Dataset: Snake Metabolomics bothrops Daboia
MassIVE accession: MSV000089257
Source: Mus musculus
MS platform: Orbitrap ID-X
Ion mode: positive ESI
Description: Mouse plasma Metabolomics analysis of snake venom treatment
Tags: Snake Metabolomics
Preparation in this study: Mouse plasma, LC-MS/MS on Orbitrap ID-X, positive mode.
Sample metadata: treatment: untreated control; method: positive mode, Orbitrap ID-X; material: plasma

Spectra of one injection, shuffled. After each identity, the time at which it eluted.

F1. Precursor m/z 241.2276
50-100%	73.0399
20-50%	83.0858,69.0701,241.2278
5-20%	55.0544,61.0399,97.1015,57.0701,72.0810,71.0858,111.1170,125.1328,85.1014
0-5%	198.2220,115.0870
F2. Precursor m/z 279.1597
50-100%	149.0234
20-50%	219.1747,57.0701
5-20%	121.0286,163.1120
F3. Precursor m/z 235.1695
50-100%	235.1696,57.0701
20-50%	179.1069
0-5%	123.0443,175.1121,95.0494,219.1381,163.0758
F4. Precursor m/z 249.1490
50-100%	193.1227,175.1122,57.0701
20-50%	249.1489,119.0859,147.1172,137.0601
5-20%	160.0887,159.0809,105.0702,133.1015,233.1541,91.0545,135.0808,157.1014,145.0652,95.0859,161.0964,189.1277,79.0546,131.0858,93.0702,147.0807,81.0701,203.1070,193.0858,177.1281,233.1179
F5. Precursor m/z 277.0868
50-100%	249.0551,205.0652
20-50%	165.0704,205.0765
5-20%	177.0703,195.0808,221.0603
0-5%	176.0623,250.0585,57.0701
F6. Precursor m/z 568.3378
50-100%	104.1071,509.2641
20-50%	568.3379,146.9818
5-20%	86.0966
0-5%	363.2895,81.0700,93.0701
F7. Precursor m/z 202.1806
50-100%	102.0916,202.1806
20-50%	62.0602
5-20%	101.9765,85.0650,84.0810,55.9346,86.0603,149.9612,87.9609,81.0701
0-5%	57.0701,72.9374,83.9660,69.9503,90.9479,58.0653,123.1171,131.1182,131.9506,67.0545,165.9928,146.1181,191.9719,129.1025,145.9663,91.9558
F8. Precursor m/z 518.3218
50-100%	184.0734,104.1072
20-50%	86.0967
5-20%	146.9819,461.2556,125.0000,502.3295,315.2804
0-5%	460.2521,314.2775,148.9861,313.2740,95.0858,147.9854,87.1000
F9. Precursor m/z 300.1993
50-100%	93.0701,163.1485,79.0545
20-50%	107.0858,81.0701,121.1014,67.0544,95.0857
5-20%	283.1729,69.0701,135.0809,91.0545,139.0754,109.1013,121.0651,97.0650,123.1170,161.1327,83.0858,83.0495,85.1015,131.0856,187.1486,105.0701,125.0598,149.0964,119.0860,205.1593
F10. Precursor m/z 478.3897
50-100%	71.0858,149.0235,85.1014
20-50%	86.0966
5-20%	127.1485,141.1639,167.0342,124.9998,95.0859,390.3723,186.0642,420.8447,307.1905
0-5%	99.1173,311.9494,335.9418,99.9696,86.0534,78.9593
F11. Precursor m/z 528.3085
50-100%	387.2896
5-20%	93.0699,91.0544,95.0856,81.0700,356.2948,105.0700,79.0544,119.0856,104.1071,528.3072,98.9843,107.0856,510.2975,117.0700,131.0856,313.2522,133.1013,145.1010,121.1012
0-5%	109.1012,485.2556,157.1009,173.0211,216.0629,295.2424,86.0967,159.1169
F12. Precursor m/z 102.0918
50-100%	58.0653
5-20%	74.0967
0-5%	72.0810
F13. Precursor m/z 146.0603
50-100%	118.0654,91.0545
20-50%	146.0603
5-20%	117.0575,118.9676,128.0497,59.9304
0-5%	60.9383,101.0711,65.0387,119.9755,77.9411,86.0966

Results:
F1 (241.2276): Ion C14H29N2O+, likely [M+H]+ of C14H28N2O; structure open. Estimated probability 0.89. Observed at 28.2 min.
Peaks:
55.0544: C4H7+ loss of C10H22N2O
57.0701: C4H9+ loss of C10H20N2O
69.0701: C5H9+ loss of C9H20N2O
71.0858: C5H11+ loss of C9H18N2O
72.0810: C4H10N+ loss of C10H19NO
73.0399: C2H5N2O+ loss of C12H24
83.0858: C6H11+ loss of C8H18N2O
85.1014: C6H13+ loss of C8H16N2O
97.1015: C7H13+ loss of C7H16N2O
111.1170: C8H15+ loss of C6H14N2O
125.1328: C9H17+ loss of C5H12N2O
198.2220: C13H28N+ loss of HNCO
241.2278: precursor
Chance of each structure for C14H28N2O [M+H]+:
4-undecylimidazolidin-2-one, CCCCCCCCCCCC1CNC(=O)N1 (8%)
5,5-dipentyl-1,3-diazinan-2-one, CCCCCC1(CCCCC)CNC(=O)NC1 (7%)
4,5,6-tri(propan-2-yl)-1,3-diazepan-2-one, CC(C)C1CNC(=O)NC(C(C)C)C1C(C)C (4%)
CCCCCC1(CCCCC)CCNC(=O)N1 (in silico) (3%)
not listed (78%)
F2 (279.1597): Best formula C16H22O4 as [M+H]+; not identified further. Observed at 30.1 min.
Peaks:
57.0701: C4H9+
121.0286: C7H5O2+ loss of C9H18O2
149.0234: C8H5O3+ loss of C8H18O
163.1120: C11H15O+ loss of C5H8O3
F3 (235.1695): Composition C15H23O2+; not identified further. Observed at 29.9 min.
Peaks:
57.0701: C4H9+ loss of C11H14O2
123.0443: C7H7O2+ loss of C8H16
179.1069: C11H15O2+ loss of C4H8
235.1696: precursor
F4 (249.1490): Composition C15H21O3+; not identified further. Estimated probability 0.99. Observed at 29.9 min.
Peaks:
57.0701: C4H9+ loss of C11H12O3
79.0546: C6H7+ loss of C9H14O3
81.0701: C6H9+ loss of C9H12O3
91.0545: C7H7+ loss of C8H14O3
93.0702: C7H9+ loss of C8H12O3
95.0859: C7H11+ loss of C8H10O3
105.0702: C8H9+ loss of C7H12O3
119.0859: C9H11+ loss of C6H10O3
131.0858: C10H11+ loss of C5H10O3
133.1015: C10H13+ loss of C5H8O3
135.0808: C9H11O+ loss of C6H10O2
137.0601: C8H9O2+ loss of C7H12O
145.0652: C10H9O+ loss of C5H12O2
147.0807: C10H11O+ loss of C5H10O2
147.1172: C11H15+ loss of C4H6O3
157.1014: C12H13+ loss of C3H8O3
159.0809: C11H11O+ loss of C4H10O2
160.0887: C11H12O+•
161.0964: C11H13O+ loss of C4H8O2
175.1122: C12H15O+ loss of C3H6O2
177.1281: C12H17O+ loss of C3H4O2
189.1277: C13H17O+ loss of C2H4O2
193.0858: C11H13O3+ loss of C4H8
193.1227: C12H17O2+ loss of C3H4O
203.1070: C13H15O2+ loss of C2H6O
233.1179: C14H17O3+ loss of CH4
249.1489: precursor
F5 (277.0868): Tentative composition C18H13O3+. Estimated probability 0.86. Observed at 30.0 min.
Peaks:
165.0704: C13H9+ loss of C5H4O3
177.0703: C14H9+ loss of C4H4O3
195.0808: C14H11O+ loss of C4H2O2
205.0652: C15H9O+ loss of C3H4O2
221.0603: C15H9O2+ loss of C3H4O
249.0551: C16H9O3+ loss of C2H4
F6 (568.3378): Ion C28H52NNaO7P+, likely [M+Na]+ of C28H52NO7P; structure open. Observed at 30.9 min.
Peaks:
86.0966: C5H12N+
104.1071: C5H14NO+
146.9818: C2H5NaO4P+
509.2641: C25H43NaO7P+ loss of C3H9N
568.3379: precursor
F7 (202.1806): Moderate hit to 4-Hydroxy-1-(2-hydroxyethyl)-2,2,6,6-tetramethylpiperidine, CC1(C)CC(O)CC(C)(C)N1CCO; C11H23NO2 as [M+H]+. The formula is firmer than the structure. Observed at 3.1 min.
Peaks:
57.0701: C4H9+ loss of C7H15NO2
58.0653: C3H8N+ loss of C8H16O2
62.0602: C2H8NO+ loss of C9H16O
67.0545: C5H7+ loss of C6H17NO2
81.0701: C6H9+ loss of C5H15NO2
84.0810: C5H10N+ loss of C6H14O2
85.0650: C5H9O+ loss of C6H15NO
102.0916: C5H12NO+ loss of C6H12O
123.1171: C9H15+ loss of C2H9NO2
146.1181: C7H16NO2+ loss of C4H8
202.1806: precursor
F8 (518.3218): Composition C26H49NO7P+; not identified further. Observed at 30.8 min.
Peaks:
86.0967: C5H12N+
104.1072: C5H14NO+
125.0000: C2H6O4P+
184.0734: C5H15NO4P+
461.2556: C22H40NO7P+•
F9 (300.1993): Composition C16H30NO2S+; not identified further. Observed at 28.8 min.
Peaks:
67.0544: C5H7+
69.0701: C5H9+
79.0545: C6H7+
81.0701: C6H9+
83.0495: C5H7O+
83.0858: C6H11+
85.1015: C6H13+
91.0545: C7H7+
93.0701: C7H9+
95.0857: C7H11+
97.0650: C6H9O+
105.0701: C8H9+ loss of C8H21NO2S
107.0858: C8H11+ loss of C8H19NO2S
109.1013: C8H13+ loss of C8H17NO2S
119.0860: C9H11+ loss of C7H19NO2S
121.0651: C8H9O+ loss of C8H21NOS
121.1014: C9H13+ loss of C7H17NO2S
123.1170: C9H15+ loss of C7H15NO2S
125.0598: C7H9O2+ loss of C9H21NS
131.0856: C10H11+ loss of C6H19NO2S
135.0809: C9H11O+ loss of C7H19NOS
139.0754: C8H11O2+ loss of C8H19NS
149.0964: C10H13O+ loss of C6H17NOS
161.1327: C12H17+ loss of C4H13NO2S
163.1485: C12H19+ loss of C4H11NO2S
187.1486: C14H19+ loss of C2H11NO2S
205.1593: C14H21O+ loss of C2H9NOS
283.1729: C16H27O2S+ loss of NH3
F10 (478.3897): Composition C29H52NO4+; not identified further. Likely class: Benzene and substituted derivatives. Estimated probability 0.99. Observed at 33.7 min.
Peaks:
71.0858: C5H11+
85.1014: C6H13+
95.0859: C7H11+
99.1173: C7H15+
127.1485: C9H19+
141.1639: C10H21+
149.0235: C8H5O3+
167.0342: C8H7O4+
307.1905: C18H27O4+ loss of C11H25N
390.3723: C26H48NO+ loss of C3H4O3
F11 (528.3085): Level 3: LPE 22:5 | C27H46NO7P | [M+H]+. Observed at 30.9 min.
Peaks:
79.0544: C6H7+
81.0700: C6H9+
91.0544: C7H7+
93.0699: C7H9+
95.0856: C7H11+
98.9843: H4O4P+
105.0700: C8H9+
107.0856: C8H11+
109.1012: C8H13+
117.0700: C9H9+
119.0856: C9H11+
121.1012: C9H13+
131.0856: C10H11+
133.1013: C10H13+
145.1010: C11H13+
313.2522: C22H33O+
356.2948: C24H38NO+ loss of C3H9O6P
387.2896: C25H39O3+ loss of C2H8NO4P
510.2975: C27H45NO6P+ loss of H2O
528.3072: precursor
F12 (102.0918): Composition C5H12NO+; not identified further. Observed at 2.4 min.
Peaks:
58.0653: C3H8N+ loss of C2H4O
74.0967: C4H12N+ loss of CO
F13 (146.0603): Composition C9H8NO+; not identified further. May be an in-source fragment. Estimated probability 1.00. Observed at 8.6 min.
Peaks:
91.0545: C7H7+ loss of C2HNO
117.0575: C8H7N+•
118.0654: C8H8N+ loss of CO
128.0497: C9H6N+ loss of H2O
146.0603: precursor
